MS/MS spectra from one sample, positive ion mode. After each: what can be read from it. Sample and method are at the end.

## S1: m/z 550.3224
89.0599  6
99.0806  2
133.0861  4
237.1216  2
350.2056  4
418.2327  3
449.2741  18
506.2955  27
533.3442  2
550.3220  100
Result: Likely formula C25H45N5O7 ([M+Na]+, ion C25H45N5NaO7+). Elutes at 5.3 min.
Assigned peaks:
99.0806 = C6H11O+
237.1216 = C10H18N2NaO3+
350.2056 = C16H29N3NaO4+
449.2741 = C21H38N4NaO5+ (C4H7NO2 lost)
506.2955 = C23H41N5NaO6+ (C2H4O lost)
550.3220 = C25H45N5NaO7+ precursor

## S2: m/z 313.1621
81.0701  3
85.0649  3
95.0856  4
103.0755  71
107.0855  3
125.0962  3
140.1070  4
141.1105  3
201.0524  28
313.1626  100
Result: Likely formula C14H26O6 ([M+Na]+, ion C14H26NaO6+). This ion alone may not settle the call. Elutes at 7.1 min.
Assigned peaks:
85.0649 = C5H9O+
95.0856 = C7H11+
103.0755 = C5H11O2+
107.0855 = C8H11+
125.0962 = C8H13O+ (C6H13NaO5 lost)
313.1626 = C14H26NaO6+ precursor

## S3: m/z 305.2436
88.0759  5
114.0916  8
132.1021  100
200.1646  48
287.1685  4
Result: Likely formula C15H32N2O4 ([M+H]+, ion C15H33N2O4+). Class: Carboxylic acids and derivatives. Elutes at 5.9 min.
Assigned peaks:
88.0759 = C4H10NO+
114.0916 = C6H12NO+ (C9H21NO3 lost)
132.1021 = C6H14NO2+ (C9H19NO2 lost)
200.1646 = C11H22NO2+ (C4H11NO2 lost)

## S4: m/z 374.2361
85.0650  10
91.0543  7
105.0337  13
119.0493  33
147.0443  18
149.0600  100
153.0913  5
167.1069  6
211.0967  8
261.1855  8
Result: Best formula C19H35NO4S as [M+H]+; not identified further. Elutes at 9.6 min.
Assigned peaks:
85.0650 = C5H9O+
91.0543 = C7H7+
105.0337 = C7H5O+
119.0493 = C8H7O+
147.0443 = C9H7O2+
149.0600 = C9H9O2+
153.0913 = C9H13O2+
167.1069 = C10H15O2+
211.0967 = C11H15O4+ (C8H21NS lost)
261.1855 = C17H25O2+ (C2H11NO2S lost)

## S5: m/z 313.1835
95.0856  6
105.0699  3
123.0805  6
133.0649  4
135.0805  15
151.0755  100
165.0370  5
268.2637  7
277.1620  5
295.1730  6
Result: Ion formula probably C17H29O3S+. Elutes at 9.5 min.
Assigned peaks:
95.0856 = C7H11+
123.0805 = C8H11O+ (C9H18O2S lost)
135.0805 = C9H11O+ (C8H18O2S lost)
151.0755 = C9H11O2+ (C8H18OS lost)
165.0370 = C9H9OS+ (C8H20O2 lost)
277.1620 = C17H25OS+ (2 H2O lost)
295.1730 = C17H27O2S+ (H2O lost)

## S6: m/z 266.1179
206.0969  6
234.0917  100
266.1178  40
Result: Ion formula probably C17H16NO2+. Elutes at 8.7 min.
Assigned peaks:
206.0969 = C15H12N+ (C2H4O2 lost)
234.0917 = C16H12NO+ (CH4O lost)
266.1178 = C17H16NO2+ precursor

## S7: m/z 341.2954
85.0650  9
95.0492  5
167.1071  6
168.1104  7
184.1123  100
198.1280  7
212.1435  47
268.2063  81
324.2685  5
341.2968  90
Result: The ion is C23H37N2+. Elutes at 8.1 min.
Assigned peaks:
184.1123 = C13H14N+ (C10H23N lost)
198.1280 = C14H16N+ (C9H21N lost)
212.1435 = C15H18N+ (C8H19N lost)
268.2063 = C19H26N+ (C4H11N lost)
324.2685 = C23H34N+ (NH3 lost)
341.2968 = C23H37N2+ precursor

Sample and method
Source given for the study: environmental samples
Mass spectrometer: Q Exactive
Study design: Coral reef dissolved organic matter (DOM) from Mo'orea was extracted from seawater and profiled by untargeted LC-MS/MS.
Method: Q Exactive LC-MS/MS, PPL extract
Material: seawater DOM (PPL extract)
Setting: coral reef, Mo'orea
Dataset: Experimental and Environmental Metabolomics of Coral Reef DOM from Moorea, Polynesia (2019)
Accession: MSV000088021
